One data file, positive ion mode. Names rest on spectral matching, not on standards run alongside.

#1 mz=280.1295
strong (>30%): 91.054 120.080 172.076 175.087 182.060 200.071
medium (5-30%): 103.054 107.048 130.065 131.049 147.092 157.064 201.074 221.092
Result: [M+H]+ of C13H17N3O4. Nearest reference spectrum asparaginyl-phenylalanine, NC(=O)CC(N)C(=O)NC(Cc1ccccc1)C(=O)O; the fit is partial, so an isomer is as likely. Eluted at 0.9 min.

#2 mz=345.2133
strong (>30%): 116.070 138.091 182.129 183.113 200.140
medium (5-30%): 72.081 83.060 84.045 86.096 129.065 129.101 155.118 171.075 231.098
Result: Likely formula C15H28N4O5 ([M+H]+, ion C15H29N4O5+). (p = 0.94). Eluted at 0.9 min.
Chance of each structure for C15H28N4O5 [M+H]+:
Gln-Val-Val, CC(C)C(NC(=O)C(NC(=O)C(N)CCC(N)=O)C(C)C)C(=O)O, p=0.45
Val-Gln-Val, CC(C)C(N)C(=O)NC(CCC(N)=O)C(=O)NC(C(=O)O)C(C)C, p=0.05
other, p=0.50

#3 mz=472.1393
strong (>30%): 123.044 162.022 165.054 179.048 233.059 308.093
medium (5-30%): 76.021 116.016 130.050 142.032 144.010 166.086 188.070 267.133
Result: Likely formula C19H25N3O9S ([M+H]+, ion C19H26N3O9S+). Likely class: Carboxylic acids and derivatives. (p = 0.99). Eluted at 1.0 min.
Chance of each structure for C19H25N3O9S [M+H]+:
O=C(O)CNC(=O)C(CS)NC(=O)CCC(NC(Cc1ccc(O)cc1)C(=O)O)C(=O)O, p=0.16
NC(CCC(=O)NC(CSC(CC(=O)O)c1ccc(O)cc1)C(=O)NCC(=O)O)C(=O)O (in silico), p=0.07
other, p=0.77

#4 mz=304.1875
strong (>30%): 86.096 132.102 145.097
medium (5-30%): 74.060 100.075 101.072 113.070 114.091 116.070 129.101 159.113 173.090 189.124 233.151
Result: Likely formula C13H25N3O5 ([M+H]+, ion C13H26N3O5+). Likely class: Polypeptides. (p = 0.94). Eluted at 1.1 min.
Chance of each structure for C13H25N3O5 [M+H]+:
Thr-Ala-Ile, CCC(C)C(NC(=O)C(C)NC(=O)C(N)C(C)O)C(=O)O, p=0.26
Thr-Ala-Leu, CC(C)CC(NC(=O)C(C)NC(=O)C(N)C(C)O)C(=O)O, p=0.09
other, p=0.65

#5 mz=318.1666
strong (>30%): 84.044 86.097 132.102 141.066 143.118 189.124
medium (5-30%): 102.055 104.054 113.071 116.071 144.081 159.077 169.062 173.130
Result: Likely formula C13H23N3O6 ([M+H]+, ion C13H24N3O6+). (p = 0.98). Eluted at 1.1 min.
Chance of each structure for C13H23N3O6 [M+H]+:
Glu-Gly-Leu, CC(C)CC(NC(=O)CNC(=O)C(N)CCC(=O)O)C(=O)O, p=0.17
Glu-Gly-Ile, CCC(C)C(NC(=O)CNC(=O)C(N)CCC(=O)O)C(=O)O, p=0.04
other, p=0.79

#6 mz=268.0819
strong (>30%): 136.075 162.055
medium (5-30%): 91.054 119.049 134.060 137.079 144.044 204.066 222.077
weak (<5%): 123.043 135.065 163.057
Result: Likely formula C12H13NO6 ([M+H]+, ion C12H14NO6+). (p = 0.98). Eluted at 1.1 min.
Chance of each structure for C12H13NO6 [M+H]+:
O=C(O)CC(=O)NC(Cc1ccc(O)cc1)C(=O)O (in silico), p=0.16
other, p=0.84

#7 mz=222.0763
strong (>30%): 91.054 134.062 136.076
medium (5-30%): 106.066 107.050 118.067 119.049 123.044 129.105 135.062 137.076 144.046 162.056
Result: Composition C11H12NO4+; not identified further. (p = 0.99). Eluted at 1.2 min.

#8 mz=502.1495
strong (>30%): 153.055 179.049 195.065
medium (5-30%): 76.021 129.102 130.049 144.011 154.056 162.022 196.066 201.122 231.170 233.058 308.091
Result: Likely formula C20H27N3O10S ([M+H]+, ion C20H28N3O10S+). Likely class: Carboxylic acids and derivatives. (p = 0.96). Eluted at 1.2 min.

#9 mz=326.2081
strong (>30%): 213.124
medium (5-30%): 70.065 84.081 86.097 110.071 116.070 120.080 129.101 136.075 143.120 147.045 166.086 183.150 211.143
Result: Likely formula C16H27N3O4 ([M+H]+, ion C16H28N3O4+). (p = 0.95). Eluted at 1.3 min.
Chance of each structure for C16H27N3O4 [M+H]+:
Ile-Pro-Pro, CCC(C)C(N)C(=O)N1CCCC1C(=O)N1CCCC1C(=O)O, p=0.30
Leu-Pro-Pro, CC(C)CC(N)C(=O)N1CCCC1C(=O)N1CCCC1C(=O)O, p=0.21
other, p=0.49

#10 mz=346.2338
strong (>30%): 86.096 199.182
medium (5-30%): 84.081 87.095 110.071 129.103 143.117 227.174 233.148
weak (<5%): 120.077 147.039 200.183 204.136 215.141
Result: Likely formula C16H31N3O5 ([M+H]+, ion C16H32N3O5+). (p = 0.96). Eluted at 1.5 min.

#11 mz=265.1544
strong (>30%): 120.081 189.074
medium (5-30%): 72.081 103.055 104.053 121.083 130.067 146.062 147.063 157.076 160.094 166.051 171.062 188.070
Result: Likely formula C14H20N2O3 ([M+H]+, ion C14H21N2O3+). (p = 0.95). Eluted at 1.6 min.

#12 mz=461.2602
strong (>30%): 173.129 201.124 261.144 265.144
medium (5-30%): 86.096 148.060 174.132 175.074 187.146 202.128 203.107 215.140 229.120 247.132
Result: Likely formula C20H36N4O8 ([M+H]+, ion C20H37N4O8+). Likely class: Polypeptides. (p = 0.94). Eluted at 1.6 min.

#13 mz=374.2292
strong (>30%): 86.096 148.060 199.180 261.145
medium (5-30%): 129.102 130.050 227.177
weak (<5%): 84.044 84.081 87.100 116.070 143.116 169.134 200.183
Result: Likely formula C17H31N3O6 ([M+H]+, ion C17H32N3O6+). (p = 0.97). Eluted at 1.7 min.
Chance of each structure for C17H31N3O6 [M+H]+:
Ile-Ile-Glu, CCC(C)C(N)C(=O)NC(C(=O)NC(CCC(=O)O)C(=O)O)C(C)CC, p=0.06
Leu-Leu-Glu, CC(C)CC(N)C(=O)NC(CC(C)C)C(=O)NC(CCC(=O)O)C(=O)O, p=0.06
Ile-Leu-Glu, CCC(C)C(N)C(=O)NC(CC(C)C)C(=O)NC(CCC(=O)O)C(=O)O, p=0.05
other, p=0.83

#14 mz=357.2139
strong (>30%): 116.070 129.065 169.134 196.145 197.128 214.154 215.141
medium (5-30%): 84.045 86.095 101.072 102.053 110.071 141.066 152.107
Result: Likely formula C16H28N4O5 ([M+H]+, ion C16H29N4O5+). (p = 0.96). Eluted at 1.8 min.
Chance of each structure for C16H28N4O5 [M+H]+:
Gln-Leu-Pro, CC(C)CC(NC(=O)C(N)CCC(N)=O)C(=O)N1CCCC1C(=O)O, p=0.46
Gln-Ile-Pro, CCC(C)C(NC(=O)C(N)CCC(N)=O)C(=O)N1CCCC1C(=O)O, p=0.12
other, p=0.42

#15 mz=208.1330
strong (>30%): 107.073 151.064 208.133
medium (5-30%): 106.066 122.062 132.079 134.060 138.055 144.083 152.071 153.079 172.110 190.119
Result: Composition C12H18NO2+; not identified further. (p = 0.98). Eluted at 1.9 min.

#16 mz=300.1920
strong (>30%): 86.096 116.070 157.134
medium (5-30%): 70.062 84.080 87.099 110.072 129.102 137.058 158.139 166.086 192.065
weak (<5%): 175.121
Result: Likely formula C14H25N3O4 ([M+H]+, ion C14H26N3O4+). Likely class: Carboxylic acids and derivatives. (p = 0.96). Eluted at 1.9 min.
Chance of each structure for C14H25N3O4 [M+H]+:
Ala-Ile-Pro, CCC(C)C(NC(=O)C(C)N)C(=O)N1CCCC1C(=O)O, p=0.11
Ala-Leu-Pro, CC(C)CC(NC(=O)C(C)N)C(=O)N1CCCC1C(=O)O, p=0.09
other, p=0.80

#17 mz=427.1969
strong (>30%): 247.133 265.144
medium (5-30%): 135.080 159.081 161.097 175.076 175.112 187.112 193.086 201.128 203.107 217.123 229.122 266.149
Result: Likely formula C21H30O9 ([M+H]+, ion C21H31O9+). (p = 0.93). Eluted at 1.9 min.

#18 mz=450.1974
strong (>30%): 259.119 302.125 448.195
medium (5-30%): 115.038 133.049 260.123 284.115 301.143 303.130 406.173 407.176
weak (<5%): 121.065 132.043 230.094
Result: Unassigned. Eluted at 1.9 min.

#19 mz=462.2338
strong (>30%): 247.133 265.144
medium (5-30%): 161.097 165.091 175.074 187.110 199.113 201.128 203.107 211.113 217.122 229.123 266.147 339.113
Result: Likely formula C21H32O10 ([M+NH4]+, ion C21H36NO10+). (p = 0.97). Eluted at 2.0 min.
Chance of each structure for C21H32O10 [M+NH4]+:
dihydrophaseic acid 4-O-glucoside, CC(C=CC1(O)C2(C)COC1(C)CC(OC1OC(CO)C(O)C(O)C1O)C2)=CC(=O)O, p=0.27
CC1C2(OC3OC(CO)C(O)C(O)C3O)CC34CC(=O)OC3(CC(O)C4C)C1(C)CO2, p=0.05
other, p=0.68

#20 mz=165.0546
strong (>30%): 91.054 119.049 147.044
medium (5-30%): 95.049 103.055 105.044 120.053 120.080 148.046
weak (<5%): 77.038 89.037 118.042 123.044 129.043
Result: Putatively p-coumaric acid (C9H8O3, [M+H]+): O=C(O)C=Cc1ccc(O)cc1. Eluted at 2.1 min.

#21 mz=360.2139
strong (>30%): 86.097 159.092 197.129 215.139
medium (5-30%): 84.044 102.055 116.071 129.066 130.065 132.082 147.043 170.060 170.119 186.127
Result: Likely formula C16H29N3O6 ([M+H]+, ion C16H30N3O6+). (p = 0.95). Eluted at 2.2 min.
Chance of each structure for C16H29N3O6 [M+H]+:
Glu-Ile-Val, CCC(C)C(NC(=O)C(N)CCC(=O)O)C(=O)NC(C(=O)O)C(C)C, p=0.12
Glu-Leu-Val, CC(C)CC(NC(=O)C(N)CCC(=O)O)C(=O)NC(C(=O)O)C(C)C, p=0.08
other, p=0.80

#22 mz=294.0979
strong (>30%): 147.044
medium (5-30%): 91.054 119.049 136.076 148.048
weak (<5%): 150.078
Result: Likely formula C14H15NO6 ([M+H]+, ion C14H16NO6+). (p = 0.97). Eluted at 2.2 min.
Chance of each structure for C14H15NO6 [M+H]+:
O=C(O)CCC(NC(=O)C=Cc1ccc(O)cc1)C(=O)O, p=0.15
other, p=0.85

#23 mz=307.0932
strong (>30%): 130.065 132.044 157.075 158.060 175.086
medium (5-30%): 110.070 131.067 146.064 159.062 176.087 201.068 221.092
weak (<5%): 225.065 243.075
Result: Likely formula C14H14N2O6 ([M+H]+, ion C14H15N2O6+). (p = 0.95). Eluted at 2.3 min.

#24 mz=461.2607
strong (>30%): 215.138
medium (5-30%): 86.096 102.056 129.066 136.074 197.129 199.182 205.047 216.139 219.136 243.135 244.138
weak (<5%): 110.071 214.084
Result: Composition C20H37N4O8+; not identified further. (p = 0.99). Eluted at 2.4 min.

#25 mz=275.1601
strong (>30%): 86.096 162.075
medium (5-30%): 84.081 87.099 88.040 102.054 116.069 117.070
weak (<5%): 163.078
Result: Likely formula C12H22N2O5 ([M+H]+, ion C12H23N2O5+). (p = 0.97). Eluted at 2.4 min.

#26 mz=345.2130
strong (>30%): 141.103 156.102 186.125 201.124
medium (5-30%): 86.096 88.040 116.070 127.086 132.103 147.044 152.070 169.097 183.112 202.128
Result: Likely formula C15H28N4O5 ([M+H]+, ion C15H29N4O5+). (p = 0.94). Eluted at 2.5 min.
Chance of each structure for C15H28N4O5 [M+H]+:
Asn-Val-Leu, CC(C)CC(NC(=O)C(NC(=O)C(N)CC(N)=O)C(C)C)C(=O)O, p=0.19
Asn-Val-Ile, CCC(C)C(NC(=O)C(NC(=O)C(N)CC(N)=O)C(C)C)C(=O)O, p=0.05
other, p=0.76

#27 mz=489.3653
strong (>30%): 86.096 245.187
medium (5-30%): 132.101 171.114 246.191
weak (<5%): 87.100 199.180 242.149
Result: [2M+H]+ of C12H24N2O3. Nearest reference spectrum Leucylleucine, C(C(C)C)C(N)C(=O)NC(CC(C)C)C(=O)O; the fit is partial, so an isomer is as likely. Eluted at 2.6 min.

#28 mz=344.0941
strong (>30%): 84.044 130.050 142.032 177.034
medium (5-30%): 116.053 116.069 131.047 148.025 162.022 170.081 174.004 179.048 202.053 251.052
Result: Unassigned. Eluted at 2.8 min.

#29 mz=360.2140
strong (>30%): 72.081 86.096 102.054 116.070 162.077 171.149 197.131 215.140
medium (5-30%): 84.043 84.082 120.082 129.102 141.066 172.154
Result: Likely formula C16H29N3O6 ([M+H]+, ion C16H30N3O6+). (p = 0.94). Eluted at 2.8 min.

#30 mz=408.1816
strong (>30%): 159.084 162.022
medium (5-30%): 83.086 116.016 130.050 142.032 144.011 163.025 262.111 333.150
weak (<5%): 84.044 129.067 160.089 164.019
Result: Likely formula C16H29N3O7S ([M+H]+, ion C16H30N3O7S+). (p = 0.97). Eluted at 2.8 min.
Chance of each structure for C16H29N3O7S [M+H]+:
CCCC(CCO)SCC(NC(=O)CCC(N)C(=O)O)C(=O)NCC(=O)O, p=0.30
other, p=0.70

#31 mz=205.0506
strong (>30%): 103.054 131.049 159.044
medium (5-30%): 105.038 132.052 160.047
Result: Likely formula C11H8O4 ([M+H]+, ion C11H9O4+). (p = 0.98). Eluted at 2.8 min.
Chance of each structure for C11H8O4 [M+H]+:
2-(2-oxochromen-8-yl)acetic acid, O=C(O)Cc1cccc2ccc(=O)oc12, p=0.35
2-(1-oxoisochromen-3-yl)acetic acid, O=C(O)Cc1cc2ccccc2c(=O)o1, p=0.04
Spirodilactone, O=C1CCC2(O1)OC(=O)c1ccccc12, p=0.03
other, p=0.58

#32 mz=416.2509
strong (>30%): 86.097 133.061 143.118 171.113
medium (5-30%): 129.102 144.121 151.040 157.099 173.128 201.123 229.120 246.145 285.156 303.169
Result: Likely formula C18H33N5O6 ([M+H]+, ion C18H34N5O6+). (p = 0.90). Eluted at 2.8 min.

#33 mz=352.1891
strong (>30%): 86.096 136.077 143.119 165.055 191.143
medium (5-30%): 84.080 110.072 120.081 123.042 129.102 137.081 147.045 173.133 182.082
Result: Likely formula C17H25N3O5 ([M+H]+, ion C17H26N3O5+). (p = 0.95). Eluted at 2.9 min.
Chance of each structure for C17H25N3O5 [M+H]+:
Gly-Leu-Tyr, CC(C)CC(NC(=O)CN)C(=O)NC(Cc1ccc(O)cc1)C(=O)O, p=0.08
Leu-Gly-Tyr, CC(C)CC(N)C(=O)NCC(=O)NC(Cc1ccc(O)cc1)C(=O)O, p=0.05
other, p=0.87

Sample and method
Source given for the study: food metagenome
Instrument: maXis
Sample: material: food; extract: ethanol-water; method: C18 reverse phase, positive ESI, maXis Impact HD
Study: GFOP - Food - Plate1-26;28
Accession: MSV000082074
